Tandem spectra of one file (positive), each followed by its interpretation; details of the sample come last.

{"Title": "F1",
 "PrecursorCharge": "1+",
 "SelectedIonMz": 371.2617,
 "peaks": [[371.2652,100,"precursor"],[175.1188,40,"C6H15N4O2+"],[116.0695,40,"C5H10NO2+"],[158.0925,37,"C6H12N3O2+"],[112.0856,21,"C5H10N3+"],[95.0839,19,"C7H11+"],[336.2280,15,"C18H30N3O3+"],[115.0851,15,"C5H11N2O+"],[294.2055,12,"C17H28NO3+"],[114.1014,10,"C5H12N3+"],[130.0975,6,"C5H12N3O+"],[159.0954,6],[184.0718,6],[144.0635,6],[98.0599,5,"C5H8NO+"],[293.2240,4,"C17H29N2O2+"],[117.0721,4],[126.0541,4],[173.0616,4],[172.0609,4],[138.0662,4,"C6H8N3O+"],[105.0686,4]]}
Annotation: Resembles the [M+H]+ spectrum of 3-hydroxylauroyl arginine (CCCCCCCCCC(O)CC(=O)NC(=N)NCCCC(N)C(=O)O, m/z 373.2809); the precursor differs by -H2. (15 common, 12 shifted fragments) So [M+H]+ of C18H34N4O4. The link is tentative. RT 409 s.

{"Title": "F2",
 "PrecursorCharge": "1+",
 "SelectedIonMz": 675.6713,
 "peaks": [[338.3414,100,"C22H44NO+"],[339.3445,23],[321.3153,15,"C22H41O+"],[303.3044,7,"C22H39+"],[97.0994,6,"C7H13+"],[149.1321,5,"C11H17+"],[95.0839,4,"C7H11+"],[128.1054,4,"C7H14NO+"],[109.0997,4,"C8H13+"],[114.0904,4,"C6H12NO+"],[322.3168,4],[135.1156,4],[123.1165,4],[121.0997,4],[111.1151,4]]}
Annotation: Ion formula C44H87N2O2+; adduct and structure open. Likely class: Fatty Acyls. RT 874 s.

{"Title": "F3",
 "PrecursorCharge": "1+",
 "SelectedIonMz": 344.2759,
 "peaks": [[280.2628,100,"C18H34NO+"],[298.2740,42,"C18H36NO2+"],[95.0841,20,"C7H11+"],[113.0946,20,"C7H13O+"],[326.2689,19,"C19H36NO3+"],[281.2668,18],[282.2787,14,"C18H36NO+"],[299.2784,14],[192.1367,9],[134.9571,8],[241.2179,8],[135.1163,7,"C10H15+"],[308.2554,7,"C19H34NO2+"],[286.1503,7],[121.0638,6,"C8H9O+"],[327.2719,6],[329.1825,5],[320.1812,5],[133.0309,5],[145.0995,5,"C11H13+"],[111.0783,5,"C7H11O+"],[107.0834,4,"C8H11+"]]}
Annotation: Ion formula probably C19H38NO4+. RT 482 s.

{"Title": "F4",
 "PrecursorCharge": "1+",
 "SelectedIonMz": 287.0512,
 "peaks": [[272.0314,100],[287.0550,88,"precursor"],[244.0365,75],[188.0467,33],[255.0290,24],[227.0338,20,"C13H7O4+"],[199.0392,20,"C12H7O3+"],[171.0441,16,"C11H7O2+"],[273.0351,14],[245.0402,10],[170.0361,10],[216.0413,9],[121.0276,7],[160.0515,7],[241.0494,6],[256.0326,6],[215.0345,6,"C12H7O4+"],[259.0602,6],[131.0484,5],[132.0558,5],[115.0527,5,"C9H7+"],[213.0548,5]]}
Annotation: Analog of 3-Hydroxy-4-methoxyxanthone (COc1c(O)ccc2c(=O)c3ccccc3oc12); mass difference +43.9898, +CO2. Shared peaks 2, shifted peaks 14. Formula C15H10O6, [M+H]+. The scaffold is a hypothesis. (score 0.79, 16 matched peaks). RT 496 s.

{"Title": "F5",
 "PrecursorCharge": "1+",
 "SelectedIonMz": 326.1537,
 "peaks": [[326.1581,100,"precursor"],[156.0259,81,"C4H7NNaO4+"],[109.9911,17],[152.9460,14],[126.0528,10],[170.0113,9],[152.0694,8,"C8H10NO2+"],[131.0492,8,"C9H7O+"],[134.9554,8],[211.1310,7],[308.1460,7,"C14H23NNaO5+"],[170.9561,6],[119.0876,5],[157.0625,5],[148.0573,5],[171.1000,5],[155.0409,5],[259.0763,5],[120.0798,5,"C8H10N+"],[135.0885,5],[154.0737,5],[283.0507,5]]}
Annotation: Likely formula C14H25NO6 ([M+Na]+, ion C14H25NNaO6+). Likely class: Carboxylic acids and derivatives. Another ion of the same compound would help confirm this. RT 408 s.

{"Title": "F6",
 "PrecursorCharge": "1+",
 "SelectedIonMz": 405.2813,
 "peaks": [[405.2852,100,"precursor"],[175.1197,27],[116.0699,24,"C5H10NO2+"],[158.0925,24,"C6H12N3O2+"],[112.0856,16,"C5H10N3+"],[115.0850,12,"C5H11N2O+"],[133.0998,9,"C10H13+"],[130.0952,8,"C5H12N3O+"],[95.0843,8,"C7H11+"],[346.2369,7,"C21H32NO3+"],[147.1161,6,"C11H15+"],[388.2572,6,"C22H34N3O3+"],[157.1010,5,"C12H13+"],[105.0685,5,"C8H9+"],[107.0839,5,"C8H11+"],[114.1026,5,"C5H12N3+"],[213.1631,4,"C16H21+"],[97.0743,4,"C5H9N2+"],[278.2482,4],[98.9835,4],[119.0848,4,"C9H11+"],[159.1161,3,"C12H15+"]]}
Annotation: Level 3: related to FA 18:3 amide of arginine, with -C2H6 (-30.0470 Da). 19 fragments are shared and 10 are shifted. Likely C22H36N4O3, observed as [M+H]+. The formula is firmer than the structure. RT 484 s.

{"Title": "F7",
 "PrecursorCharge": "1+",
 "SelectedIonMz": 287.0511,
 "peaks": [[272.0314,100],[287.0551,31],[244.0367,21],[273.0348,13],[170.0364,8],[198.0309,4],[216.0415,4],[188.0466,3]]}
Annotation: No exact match. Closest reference: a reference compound, COc1cc(O)c2c(O)c3c(c(O)c2c1)C(=O)C(C)=CC3=O ([M+H]+ 301.0707), shifted by -14.0157 (-CH2). 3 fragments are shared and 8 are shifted. Likely C15H10O6, observed as [M+H]+. Likely change: one CH2 fewer (demethylated form or lower homolog). The scaffold is a hypothesis. RT 412 s.

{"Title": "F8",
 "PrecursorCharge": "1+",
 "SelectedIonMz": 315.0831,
 "peaks": [[282.0526,100],[315.0861,85,"precursor"],[271.0602,73,"C15H11O5+"],[285.0389,71,"C15H9O6+"],[257.0443,37,"C14H9O5+"],[224.0474,36],[254.0569,31],[252.0419,24],[300.0624,24],[283.0552,20],[283.0235,18],[253.0498,18,"C15H9O4+"],[168.0569,17],[196.0522,15],[225.0531,12],[239.0325,12],[286.0427,11],[272.0643,10],[226.0616,9],[183.0444,8,"C12H7O2+"],[299.0551,8,"C16H11O6+"],[197.0584,8,"C13H9O2+"]]}
Annotation: Likely formula C17H14O6 ([M+H]+, ion C17H15O6+). RT 539 s.

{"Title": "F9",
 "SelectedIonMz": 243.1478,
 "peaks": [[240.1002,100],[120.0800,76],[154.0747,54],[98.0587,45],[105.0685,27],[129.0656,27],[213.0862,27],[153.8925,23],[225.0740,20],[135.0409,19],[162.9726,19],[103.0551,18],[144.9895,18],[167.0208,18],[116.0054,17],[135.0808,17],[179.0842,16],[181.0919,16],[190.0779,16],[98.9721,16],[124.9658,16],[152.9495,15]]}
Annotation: No confident match or formula. RT 549 s.

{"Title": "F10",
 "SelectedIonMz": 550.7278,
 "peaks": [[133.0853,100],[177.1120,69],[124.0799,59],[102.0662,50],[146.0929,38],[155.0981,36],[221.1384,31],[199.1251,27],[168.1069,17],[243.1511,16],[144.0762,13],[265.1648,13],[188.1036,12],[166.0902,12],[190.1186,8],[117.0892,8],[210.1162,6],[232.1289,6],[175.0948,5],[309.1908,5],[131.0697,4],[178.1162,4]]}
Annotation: No confident match or formula. RT 437 s.

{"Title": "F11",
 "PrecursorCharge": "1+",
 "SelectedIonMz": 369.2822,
 "peaks": [[369.2853,100,"precursor"],[116.0701,48,"C5H10NO2+"],[175.1185,46,"C6H15N4O2+"],[158.0927,45],[310.2364,22,"C18H32NO3+"],[115.0856,20,"C5H11N2O+"],[112.0857,16,"C5H10N3+"],[95.0839,15,"C7H11+"],[352.2596,14,"C19H34N3O3+"],[121.0993,13,"C9H13+"],[130.0962,10,"C5H12N3O+"],[109.0996,9,"C8H13+"],[177.1635,8,"C13H21+"],[135.1156,8,"C10H15+"],[97.0747,7,"C5H9N2+"],[201.0549,6],[325.2960,6],[311.2414,6],[107.0833,5,"C8H11+"],[114.1021,5,"C5H12N3+"],[97.0643,5],[308.2675,5,"C18H34N3O+"]]}
Annotation: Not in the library, but it fragments like FA 14:1 amide of arginine offset by -14.0157 = -CH2. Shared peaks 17, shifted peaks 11. Likely C19H36N4O3, observed as [M+H]+. Likely change: one CH2 fewer (demethylated form or lower homolog). The formula is firmer than the structure. RT 472 s.

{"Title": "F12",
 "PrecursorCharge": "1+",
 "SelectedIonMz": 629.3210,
 "peaks": [[133.0847,100,"C6H13O3+"],[124.0809,66],[287.0554,57],[326.1557,55],[177.1122,44,"C8H17O4+"],[166.0898,43],[157.0647,37,"C11H9O+"],[359.0876,29],[146.0939,28],[147.0796,26,"C10H11O+"],[102.0672,25],[626.0110,25],[611.9969,22],[123.0581,21],[144.0782,20],[201.0547,20,"C12H9O3+"],[232.1268,20,"C12H19NNaO2+"],[118.0673,18],[325.0010,18],[449.1908,18],[627.0209,17],[155.0981,16]]}
Annotation: Likely formula C14H25NO6 ([2M+Na]+, ion C28H50N2NaO12+). Likely class: Carboxylic acids and derivatives. Another ion of the same compound would help confirm this. RT 412 s.

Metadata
Sample origin: Photorhabdus or Xenorhabdus
Instrument: impact
Preparation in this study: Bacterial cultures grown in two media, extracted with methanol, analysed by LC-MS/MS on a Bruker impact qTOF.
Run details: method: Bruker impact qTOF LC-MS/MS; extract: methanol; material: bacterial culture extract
Data set: PhotoXeno Thai screen
Keywords: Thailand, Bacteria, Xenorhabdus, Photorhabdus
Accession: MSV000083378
